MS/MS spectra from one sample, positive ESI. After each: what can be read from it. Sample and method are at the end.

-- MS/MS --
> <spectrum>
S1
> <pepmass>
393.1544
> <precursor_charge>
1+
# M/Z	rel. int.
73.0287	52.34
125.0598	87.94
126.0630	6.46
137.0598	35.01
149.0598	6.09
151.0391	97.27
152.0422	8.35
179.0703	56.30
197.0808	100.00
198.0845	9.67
Ion formula C20H25O8+; adduct and structure open. Class: Organooxygen compounds. Confidence 1.00. Eluted at 2.1 min.
Peak formulas, by exact mass: m/z 73.0287 C3H5O2+; m/z 125.0598 C7H9O2+; m/z 137.0598 C8H9O2+; m/z 149.0598 C9H9O2+; m/z 151.0391 C8H7O3+; m/z 179.0703 C10H11O3+; m/z 197.0808 C10H13O4+

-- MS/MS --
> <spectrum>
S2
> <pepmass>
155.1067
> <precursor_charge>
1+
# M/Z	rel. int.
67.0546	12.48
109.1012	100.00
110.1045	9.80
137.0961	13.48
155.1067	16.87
Likely formula C9H14O2 ([M+H]+, ion C9H15O2+). Confidence 0.96. Eluted at 2.1 min.
Structure candidates for C9H14O2 [M+H]+, most likely first: 2-nonen-4-olide, CCCCCC1C=CC(=O)O1 43%; 2-butan-2-yl-2,3-dihydropyran-6-one, CCC(C)C1CC=CC(=O)O1 5%; 2-butyl-3-methyl-2H-furan-5-one, CCCCC1OC(=O)C=C1C 3%; not listed 49%
Peak formulas, by exact mass: m/z 67.0546 C5H7+ (loss of C4H8O2); m/z 109.1012 C8H13+ (loss of CH2O2); m/z 137.0961 C9H13O+ (loss of H2O); m/z 155.1067 precursor

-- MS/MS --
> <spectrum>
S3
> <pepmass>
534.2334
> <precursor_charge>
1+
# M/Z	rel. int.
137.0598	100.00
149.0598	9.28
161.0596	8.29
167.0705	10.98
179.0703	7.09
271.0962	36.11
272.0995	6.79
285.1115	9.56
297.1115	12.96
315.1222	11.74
Likely formula C27H32O10 ([M+NH4]+, ion C27H36NO10+). Class: Dibenzylbutane lignans. Confidence 0.98. Eluted at 2.2 min.
Structure candidates for C27H32O10 [M+NH4]+, most likely first: COc1cc(C(O)C(CO)Oc2ccc(C(O)C(CO)c3ccc(O)c(OC)c3)cc2OC)ccc1O 44%; COc1cc(C(O)C(CO)Oc2ccc(C(O)C(CO)Oc3ccccc3OC)cc2OC)ccc1O 6%; not listed 50%
Peak formulas, by exact mass: m/z 137.0598 C8H9O2+; m/z 149.0598 C9H9O2+; m/z 161.0596 C10H9O2+; m/z 167.0705 C9H11O3+; m/z 179.0703 C10H11O3+; m/z 271.0962 C16H15O4+; m/z 285.1115 C17H17O4+; m/z 297.1115 C18H17O4+; m/z 315.1222 C18H19O5+

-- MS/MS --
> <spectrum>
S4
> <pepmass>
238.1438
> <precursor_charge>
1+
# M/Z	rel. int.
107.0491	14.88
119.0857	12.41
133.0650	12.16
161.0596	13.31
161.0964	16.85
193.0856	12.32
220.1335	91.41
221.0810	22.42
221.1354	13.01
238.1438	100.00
Likely formula C13H19NO3 ([M+H]+, ion C13H20NO3+). Confidence 0.79. Eluted at 2.2 min.
Peak formulas, by exact mass: m/z 107.0491 C7H7O+; m/z 119.0857 C9H11+; m/z 133.0650 C9H9O+; m/z 161.0596 C10H9O2+ (loss of C3H11NO); m/z 161.0964 C11H13O+ (loss of C2H7NO2); m/z 193.0856 C11H13O3+ (loss of C2H7N); m/z 220.1335 C13H18NO2+ (loss of H2O); m/z 238.1438 precursor

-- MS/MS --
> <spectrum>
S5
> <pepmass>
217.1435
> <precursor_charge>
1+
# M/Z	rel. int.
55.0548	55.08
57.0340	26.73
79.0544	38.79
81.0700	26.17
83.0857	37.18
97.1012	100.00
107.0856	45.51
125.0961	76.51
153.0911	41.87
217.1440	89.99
Ion formula C11H21O4+; adduct and structure open. Confidence 1.00. Eluted at 2.2 min.
Peak formulas, by exact mass: m/z 55.0548 C4H7+; m/z 57.0340 C3H5O+; m/z 79.0544 C6H7+; m/z 81.0700 C6H9+; m/z 83.0857 C6H11+; m/z 97.1012 C7H13+; m/z 107.0856 C8H11+; m/z 125.0961 C8H13O+ (loss of C3H8O3); m/z 153.0911 C9H13O2+ (loss of C2H8O2); m/z 217.1440 precursor

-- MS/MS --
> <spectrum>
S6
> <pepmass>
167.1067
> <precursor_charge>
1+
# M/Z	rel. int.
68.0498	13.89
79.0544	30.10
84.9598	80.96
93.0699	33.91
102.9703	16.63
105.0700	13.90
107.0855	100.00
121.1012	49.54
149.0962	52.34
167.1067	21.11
Ion formula C10H15O2+; adduct and structure open. Confidence 1.00. Eluted at 2.2 min.
Peak formulas, by exact mass: m/z 79.0544 C6H7+ (loss of C4H8O2); m/z 93.0699 C7H9+ (loss of C3H6O2); m/z 105.0700 C8H9+ (loss of C2H6O2); m/z 107.0855 C8H11+ (loss of C2H4O2); m/z 149.0962 C10H13O+ (loss of H2O); m/z 167.1067 precursor

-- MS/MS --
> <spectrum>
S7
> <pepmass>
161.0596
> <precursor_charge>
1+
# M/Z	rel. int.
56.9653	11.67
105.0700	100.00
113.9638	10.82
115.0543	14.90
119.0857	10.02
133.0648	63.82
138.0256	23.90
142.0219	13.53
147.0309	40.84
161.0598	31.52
Ion formula C10H9O2+; adduct and structure open. Confidence 1.00. Eluted at 2.2 min.
Peak formulas, by exact mass: m/z 105.0700 C8H9+ (loss of C2O2); m/z 115.0543 C9H7+ (loss of CH2O2); m/z 133.0648 C9H9O+ (loss of CO); m/z 161.0598 precursor

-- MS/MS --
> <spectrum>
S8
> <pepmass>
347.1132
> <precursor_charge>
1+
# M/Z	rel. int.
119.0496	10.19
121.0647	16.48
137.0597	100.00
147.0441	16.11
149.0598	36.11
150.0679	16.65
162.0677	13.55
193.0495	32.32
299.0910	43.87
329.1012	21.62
Ion formula C18H19O7+; adduct and structure open. Confidence 1.00. Eluted at 2.2 min.
Structure candidates, most likely first: guaiacylglycerol-beta-vanillic acid ether, COc1cc(C(O)C(CO)Oc2ccc(C(=O)O)cc2OC)ccc1O as [M+H-H2O]+ 27%; COc1cc(C2Oc3cc(C=O)cc(OC)c3OC2CO)ccc1O as [M+H]+ 5%; COc1cc(C2Oc3c(OC)cc(C(=O)O)cc3C2CO)ccc1O as [M+H]+ 5%; not listed 63%
Peak formulas, by exact mass: m/z 119.0496 C8H7O+; m/z 121.0647 C8H9O+; m/z 137.0597 C8H9O2+; m/z 147.0441 C9H7O2+; m/z 149.0598 C9H9O2+; m/z 193.0495 C10H9O4+; m/z 299.0910 C17H15O5+ (loss of CH4O2); m/z 329.1012 C18H17O6+ (loss of H2O)

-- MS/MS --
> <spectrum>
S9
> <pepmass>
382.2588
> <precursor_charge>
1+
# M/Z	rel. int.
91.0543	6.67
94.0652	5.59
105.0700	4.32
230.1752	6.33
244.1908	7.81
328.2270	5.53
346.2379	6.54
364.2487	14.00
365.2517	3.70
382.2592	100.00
Ion formula C21H36NO5+; adduct and structure open. Confidence 1.00. Eluted at 2.2 min.
Peak formulas, by exact mass: m/z 91.0543 C7H7+; m/z 94.0652 C6H8N+; m/z 105.0700 C8H9+; m/z 230.1752 C12H24NO3+; m/z 244.1908 C13H26NO3+; m/z 328.2270 C21H30NO2+ (loss of 3 H2O); m/z 346.2379 C21H32NO3+ (loss of 2 H2O); m/z 364.2487 C21H34NO4+ (loss of H2O); m/z 382.2592 precursor

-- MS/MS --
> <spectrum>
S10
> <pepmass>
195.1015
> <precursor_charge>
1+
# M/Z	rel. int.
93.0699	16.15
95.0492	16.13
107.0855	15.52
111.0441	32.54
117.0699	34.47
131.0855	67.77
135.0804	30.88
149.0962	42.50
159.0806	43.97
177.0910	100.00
Ion formula C11H15O3+; adduct and structure open. Confidence 1.00. Eluted at 2.1 min.
Peak formulas, by exact mass: m/z 93.0699 C7H9+; m/z 95.0492 C6H7O+; m/z 107.0855 C8H11+ (loss of C3H4O3); m/z 111.0441 C6H7O2+ (loss of C5H8O); m/z 117.0699 C9H9+ (loss of C2H6O3); m/z 131.0855 C10H11+ (loss of CH2O2 + H2O); m/z 135.0804 C9H11O+ (loss of C2H4O2); m/z 149.0962 C10H13O+ (loss of CH2O2); m/z 159.0806 C11H11O+ (loss of 2 H2O); m/z 177.0910 C11H13O2+ (loss of H2O)

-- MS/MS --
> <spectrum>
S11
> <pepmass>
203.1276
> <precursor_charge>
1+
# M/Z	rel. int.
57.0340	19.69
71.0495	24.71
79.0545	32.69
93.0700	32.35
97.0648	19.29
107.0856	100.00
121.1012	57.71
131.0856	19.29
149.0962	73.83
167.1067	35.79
Likely formula C10H18O4 ([M+H]+, ion C10H19O4+). Confidence 0.96. Eluted at 2.1 min.
Peak formulas, by exact mass: m/z 57.0340 C3H5O+; m/z 71.0495 C4H7O+; m/z 79.0545 C6H7+; m/z 93.0700 C7H9+; m/z 97.0648 C6H9O+; m/z 107.0856 C8H11+ (loss of C2H8O4); m/z 131.0856 C10H11+ (loss of H8O4); m/z 149.0962 C10H13O+ (loss of 3 H2O); m/z 167.1067 C10H15O2+ (loss of 2 H2O)

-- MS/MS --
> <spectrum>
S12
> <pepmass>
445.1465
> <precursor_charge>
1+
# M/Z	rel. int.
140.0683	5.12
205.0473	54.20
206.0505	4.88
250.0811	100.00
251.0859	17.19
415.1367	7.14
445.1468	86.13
Likely formula C21H26O9 ([M+Na]+, ion C21H26NaO9+). Confidence 0.93. Eluted at 2.4 min.
Structure candidates for C21H26O9 [M+Na]+, most likely first: COc1cc(C(=O)C(CO)Oc2c(OC)cc(CC(O)CO)cc2OC)ccc1O (in silico) 11%; COc1cc(C(=O)C(CO)Oc2c(OC)cc(C(O)CCO)cc2OC)ccc1O (in silico) 5%; not listed 84%
Peak formulas, by exact mass: m/z 205.0473 C9H10NaO4+; m/z 415.1367 C20H24NaO8+ (loss of CH2O); m/z 445.1468 precursor

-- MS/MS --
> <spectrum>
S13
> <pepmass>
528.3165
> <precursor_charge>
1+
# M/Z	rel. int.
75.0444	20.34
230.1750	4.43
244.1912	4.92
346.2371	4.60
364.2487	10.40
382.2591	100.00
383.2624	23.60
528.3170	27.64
Likely formula C27H45NO9 ([M+H]+, ion C27H46NO9+). Confidence 0.91. Eluted at 2.3 min.
Peak formulas, by exact mass: m/z 75.0444 C3H7O2+; m/z 230.1750 C12H24NO3+; m/z 244.1912 C13H26NO3+; m/z 346.2371 C21H32NO3+; m/z 364.2487 C21H34NO4+; m/z 382.2591 C21H36NO5+; m/z 528.3170 precursor

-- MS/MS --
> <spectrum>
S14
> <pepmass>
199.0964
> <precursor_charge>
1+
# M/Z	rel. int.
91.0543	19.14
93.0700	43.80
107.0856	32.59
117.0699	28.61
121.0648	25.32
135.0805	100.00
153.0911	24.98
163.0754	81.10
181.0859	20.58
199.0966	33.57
Ion formula C10H15O4+; adduct and structure open. Confidence 1.00. Eluted at 2.4 min.
Peak formulas, by exact mass: m/z 91.0543 C7H7+; m/z 93.0700 C7H9+; m/z 107.0856 C8H11+ (loss of C2H4O4); m/z 117.0699 C9H9+ (loss of CH6O4); m/z 121.0648 C8H9O+ (loss of C2H6O3); m/z 135.0805 C9H11O+ (loss of CH2O2 + H2O); m/z 153.0911 C9H13O2+ (loss of CH2O2); m/z 163.0754 C10H11O2+ (loss of 2 H2O); m/z 181.0859 C10H13O3+ (loss of H2O); m/z 199.0966 precursor

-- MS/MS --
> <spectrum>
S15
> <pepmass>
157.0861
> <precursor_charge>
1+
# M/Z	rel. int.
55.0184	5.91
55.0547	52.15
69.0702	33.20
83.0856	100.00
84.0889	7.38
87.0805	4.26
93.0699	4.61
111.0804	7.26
Ion formula C8H13O3+; adduct and structure open. Confidence 1.00. Eluted at 2.3 min.
Peak formulas, by exact mass: m/z 55.0184 C3H3O+; m/z 55.0547 C4H7+; m/z 69.0702 C5H9+ (loss of C3H4O3); m/z 83.0856 C6H11+ (loss of C2H2O3); m/z 87.0805 C5H11O+ (loss of C3H2O2); m/z 93.0699 C7H9+ (loss of CH2O2 + H2O); m/z 111.0804 C7H11O+ (loss of CH2O2)

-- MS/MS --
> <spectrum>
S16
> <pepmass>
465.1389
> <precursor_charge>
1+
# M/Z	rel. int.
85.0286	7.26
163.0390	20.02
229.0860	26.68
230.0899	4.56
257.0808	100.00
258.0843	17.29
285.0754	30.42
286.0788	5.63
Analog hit: Hovetrichoside C | O=C1c2c(OC3OC(CO)C(O)C(O)C3O)cc(O)cc2OC1(O)Cc1ccc(O)cc1 | [M+H]+ | delta +14.0157 | +CH2. So [M+H]+ of C22H24O11. Probably one more CH2 (methylated form or homolog); the site is not known. Eluted at 2.4 min.
Peak formulas, by exact mass: m/z 85.0286 C4H5O2+; m/z 163.0390 C9H7O3+; m/z 229.0860 C14H13O3+; m/z 257.0808 C15H13O4+; m/z 285.0754 C16H13O5+

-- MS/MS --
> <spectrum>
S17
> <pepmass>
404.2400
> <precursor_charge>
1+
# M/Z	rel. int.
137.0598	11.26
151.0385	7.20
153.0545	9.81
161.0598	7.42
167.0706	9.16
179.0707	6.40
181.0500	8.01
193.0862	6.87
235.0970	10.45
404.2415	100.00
Likely formula C21H35NO5 ([M+Na]+, ion C21H35NNaO5+). Another ion of the same compound would help confirm this. Confidence 0.92. Eluted at 2.2 min.
Peak formulas, by exact mass: m/z 137.0598 C8H9O2+; m/z 151.0385 C8H7O3+; m/z 153.0545 C8H9O3+; m/z 161.0598 C10H9O2+; m/z 167.0706 C9H11O3+; m/z 179.0707 C10H11O3+; m/z 181.0500 C9H9O4+; m/z 193.0862 C11H13O3+; m/z 235.0970 C13H15O4+; m/z 404.2415 precursor

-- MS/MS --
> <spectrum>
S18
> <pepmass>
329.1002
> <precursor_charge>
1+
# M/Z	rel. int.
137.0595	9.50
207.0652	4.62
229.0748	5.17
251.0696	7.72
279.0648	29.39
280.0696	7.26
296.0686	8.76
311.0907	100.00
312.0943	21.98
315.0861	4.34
Likely formula C18H16O6 ([M+H]+, ion C18H17O6+). Confidence 0.90. Eluted at 2.4 min.
Peak formulas, by exact mass: m/z 137.0595 C8H9O2+; m/z 207.0652 C11H11O4+; m/z 251.0696 C16H11O3+ (loss of C2H6O3); m/z 279.0648 C17H11O4+ (loss of CH6O2); m/z 311.0907 C18H15O5+ (loss of H2O); m/z 315.0861 C17H15O6+ (loss of CH2)

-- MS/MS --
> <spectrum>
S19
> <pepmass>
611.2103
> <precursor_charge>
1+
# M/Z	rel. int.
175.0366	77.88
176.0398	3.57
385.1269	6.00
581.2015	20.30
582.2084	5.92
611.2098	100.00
Likely formula C30H36O12 ([M+Na]+, ion C30H36NaO12+). Confidence 0.99. Eluted at 2.4 min.
Peak formulas, by exact mass: m/z 175.0366 C8H8NaO3+; m/z 581.2015 C29H34NaO11+ (loss of CH2O); m/z 611.2098 precursor

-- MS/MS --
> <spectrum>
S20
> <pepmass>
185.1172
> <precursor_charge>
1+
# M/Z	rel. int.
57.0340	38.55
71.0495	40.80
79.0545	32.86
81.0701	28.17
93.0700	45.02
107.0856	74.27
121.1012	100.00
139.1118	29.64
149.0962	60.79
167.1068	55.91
Ion formula C10H17O3+; adduct and structure open. Confidence 0.99. Eluted at 2.2 min.
Peak formulas, by exact mass: m/z 57.0340 C3H5O+; m/z 71.0495 C4H7O+; m/z 79.0545 C6H7+; m/z 81.0701 C6H9+; m/z 93.0700 C7H9+ (loss of C3H8O3); m/z 107.0856 C8H11+ (loss of C2H6O3); m/z 139.1118 C9H15O+ (loss of CH2O2); m/z 149.0962 C10H13O+ (loss of 2 H2O); m/z 167.1068 C10H15O2+ (loss of H2O)

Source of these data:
Organism: Mus musculus
Mass spectrometer: Q Exactive
Study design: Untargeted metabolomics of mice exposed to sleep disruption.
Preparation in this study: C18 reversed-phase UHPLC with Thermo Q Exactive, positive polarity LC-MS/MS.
Treatment: sleep disruption (group not specified)
Strain: C57BL/6N
Method: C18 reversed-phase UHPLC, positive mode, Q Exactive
Dataset: ONR MouseStudy
